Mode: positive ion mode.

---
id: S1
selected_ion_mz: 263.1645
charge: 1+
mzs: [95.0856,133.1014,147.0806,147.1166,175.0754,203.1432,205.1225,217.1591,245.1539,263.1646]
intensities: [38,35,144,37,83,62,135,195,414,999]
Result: Likely formula C16H22O3 ([M+H]+, ion C16H23O3+). Confidence 0.93. Elutes at 10.1 min.
Peaks:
95.0856 C7H11+
133.1014 C10H13+
147.0806 C10H11O+
147.1166 C11H15+
175.0754 C11H11O2+ loss of C5H12O
203.1432 C14H19O+ loss of C2H4O2
205.1225 C13H17O2+ loss of C3H6O
217.1591 C15H21O+ loss of CH2O2
245.1539 C16H21O2+ loss of H2O
263.1646 precursor

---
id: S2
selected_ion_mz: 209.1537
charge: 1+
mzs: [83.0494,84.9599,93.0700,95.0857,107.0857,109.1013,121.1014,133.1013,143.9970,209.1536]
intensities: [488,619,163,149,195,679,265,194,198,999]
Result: The ion is C13H21O2+. Confidence 0.99. Elutes at 10.0 min.
Peaks:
83.0494 C5H7O+
93.0700 C7H9+
95.0857 C7H11+
107.0857 C8H11+
109.1013 C8H13+
121.1014 C9H13+ loss of C4H8O2
133.1013 C10H13+ loss of C3H8O2
209.1536 precursor

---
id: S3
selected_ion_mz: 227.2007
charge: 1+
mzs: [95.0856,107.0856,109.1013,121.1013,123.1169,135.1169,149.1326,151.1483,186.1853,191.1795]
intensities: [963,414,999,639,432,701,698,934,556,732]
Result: The ion is C14H27O2+. Confidence 1.00. Elutes at 9.7 min.
Peaks:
95.0856 C7H11+
107.0856 C8H11+
109.1013 C8H13+
121.1013 C9H13+
123.1169 C9H15+
149.1326 C11H17+ loss of C3H10O2
151.1483 C11H19+ loss of C3H8O2
191.1795 C14H23+ loss of 2 H2O

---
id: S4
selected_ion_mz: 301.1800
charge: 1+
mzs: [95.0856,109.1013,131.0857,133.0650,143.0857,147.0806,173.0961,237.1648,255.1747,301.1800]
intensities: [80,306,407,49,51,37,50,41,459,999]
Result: Likely formula C19H24O3 ([M+H]+, ion C19H25O3+). Confidence 0.96. Elutes at 9.6 min.
Candidates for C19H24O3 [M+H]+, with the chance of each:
Angustanoic acid G, CC(=O)c1ccc2c(c1)CCC1C(C)(C(=O)O)CCCC21C, p=49%
something else, p=51%
Peaks:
95.0856 C7H11+
109.1013 C8H13+
131.0857 C10H11+
133.0650 C9H9O+
143.0857 C11H11+
147.0806 C10H11O+
173.0961 C12H13O+
237.1648 C18H21+ loss of CH2O2 + H2O
255.1747 C18H23O+ loss of CH2O2
301.1800 precursor

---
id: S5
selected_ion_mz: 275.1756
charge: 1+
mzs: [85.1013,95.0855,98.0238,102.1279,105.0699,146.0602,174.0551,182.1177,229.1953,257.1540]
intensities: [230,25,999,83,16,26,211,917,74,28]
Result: Likely formula C16H22N2O2 ([M+H]+, ion C16H23N2O2+). Likely class: Benzene and substituted derivatives. Confidence 0.96. Elutes at 9.7 min.
Peaks:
85.1013 C6H13+
98.0238 C4H4NO2+
102.1279 C6H16N+
174.0551 C10H8NO2+
182.1177 C10H16NO2+ loss of C6H7N

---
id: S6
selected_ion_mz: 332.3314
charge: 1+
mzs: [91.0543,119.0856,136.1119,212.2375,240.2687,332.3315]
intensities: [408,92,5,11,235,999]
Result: The ion is C23H42N+. Likely class: Benzene and substituted derivatives. Confidence 1.00. Elutes at 9.7 min.
Peaks:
91.0543 C7H7+
119.0856 C9H11+
240.2687 C16H34N+ loss of C7H8
332.3315 precursor

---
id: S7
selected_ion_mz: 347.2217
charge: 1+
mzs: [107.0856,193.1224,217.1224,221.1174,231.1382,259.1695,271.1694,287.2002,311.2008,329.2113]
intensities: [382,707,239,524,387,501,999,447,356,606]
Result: The ion is C21H31O4+. Confidence 1.00. Elutes at 10.3 min.
Peaks:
107.0856 C8H11+
193.1224 C12H17O2+
217.1224 C14H17O2+
221.1174 C13H17O3+
231.1382 C15H19O2+
259.1695 C17H23O2+ loss of C4H8O2
271.1694 C18H23O2+ loss of C3H8O2
287.2002 C19H27O2+ loss of C2H4O2
311.2008 C21H27O2+ loss of 2 H2O
329.2113 C21H29O3+ loss of H2O

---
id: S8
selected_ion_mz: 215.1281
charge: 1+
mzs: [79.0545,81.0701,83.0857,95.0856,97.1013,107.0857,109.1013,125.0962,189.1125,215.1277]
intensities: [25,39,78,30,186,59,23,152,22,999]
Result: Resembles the [M+H]+ spectrum of Azelaic acid (O=C(O)CCCCCCCC(=O)O, m/z 189.1121); the precursor differs by +C2H2. (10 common, 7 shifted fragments) Likely C11H18O4, observed as [M+H]+. The link is tentative. Elutes at 9.5 min.
Peaks:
79.0545 C6H7+
81.0701 C6H9+
83.0857 C6H11+
95.0856 C7H11+
97.1013 C7H13+
107.0857 C8H11+
109.1013 C8H13+
125.0962 C8H13O+ loss of C3H6O3
189.1125 C9H17O4+ loss of C2H2
215.1277 precursor

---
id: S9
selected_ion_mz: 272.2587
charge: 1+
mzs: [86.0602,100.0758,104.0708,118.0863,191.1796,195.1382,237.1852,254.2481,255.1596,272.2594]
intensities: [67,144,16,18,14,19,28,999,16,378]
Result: Likely formula C16H33NO2 ([M+H]+, ion C16H34NO2+). Confidence 0.80. Elutes at 9.2 min.
Candidates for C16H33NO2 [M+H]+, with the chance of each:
CCCCCCCCCCCCN1CCOC(O)C1 (in silico), p=11%
something else, p=89%
Peaks:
86.0602 C4H8NO+
100.0758 C5H10NO+
254.2481 C16H32NO+ loss of H2O
272.2594 precursor

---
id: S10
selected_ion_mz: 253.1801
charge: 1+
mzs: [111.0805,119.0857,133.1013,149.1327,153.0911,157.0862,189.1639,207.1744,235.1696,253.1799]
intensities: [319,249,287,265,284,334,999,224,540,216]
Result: The ion is C15H25O3+. Confidence 1.00. Elutes at 9.4 min.
Peaks:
111.0805 C7H11O+
119.0857 C9H11+
133.1013 C10H13+
149.1327 C11H17+
153.0911 C9H13O2+
157.0862 C8H13O3+ loss of C7H12
189.1639 C14H21+ loss of CH2O2 + H2O
207.1744 C14H23O+ loss of CH2O2
235.1696 C15H23O2+ loss of H2O
253.1799 precursor

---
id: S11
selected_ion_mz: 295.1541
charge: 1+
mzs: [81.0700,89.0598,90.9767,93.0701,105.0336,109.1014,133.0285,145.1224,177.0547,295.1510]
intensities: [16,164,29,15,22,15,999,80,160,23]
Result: Likely formula C16H22O5 ([M+H]+, ion C16H23O5+). Confidence 0.87. Elutes at 9.3 min.
Candidates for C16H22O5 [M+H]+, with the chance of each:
CCCCOCCOCCOC(=O)c1ccccc1C=O (in silico), p=20%
something else, p=80%
Peaks:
89.0598 C4H9O2+
133.0285 C8H5O2+
145.1224 C8H17O2+
177.0547 C10H9O3+
295.1510 precursor

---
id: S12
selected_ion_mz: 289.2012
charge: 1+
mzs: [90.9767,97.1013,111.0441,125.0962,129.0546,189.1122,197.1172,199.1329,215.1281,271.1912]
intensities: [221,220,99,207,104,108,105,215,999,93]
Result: Likely formula C15H28O5 ([M+H]+, ion C15H29O5+). Confidence 0.96. Elutes at 9.5 min.
Candidates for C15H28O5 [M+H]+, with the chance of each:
1-O-butyl 9-O-(2-hydroxyethyl) nonanedioate, CCCCOC(=O)CCCCCCCC(=O)OCCO, p=17%
something else, p=83%
Peaks:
97.1013 C7H13+
111.0441 C6H7O2+
125.0962 C8H13O+
129.0546 C6H9O3+
189.1122 C9H17O4+
199.1329 C11H19O3+ loss of C4H10O2
215.1281 C11H19O4+ loss of C4H10O
271.1912 C15H27O4+ loss of H2O

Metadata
Source given for the study: environmental samples
MS platform: Q Exactive
Preparation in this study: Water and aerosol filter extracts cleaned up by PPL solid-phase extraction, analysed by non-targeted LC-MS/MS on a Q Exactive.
Run details: material: aerosol filter extract
Title: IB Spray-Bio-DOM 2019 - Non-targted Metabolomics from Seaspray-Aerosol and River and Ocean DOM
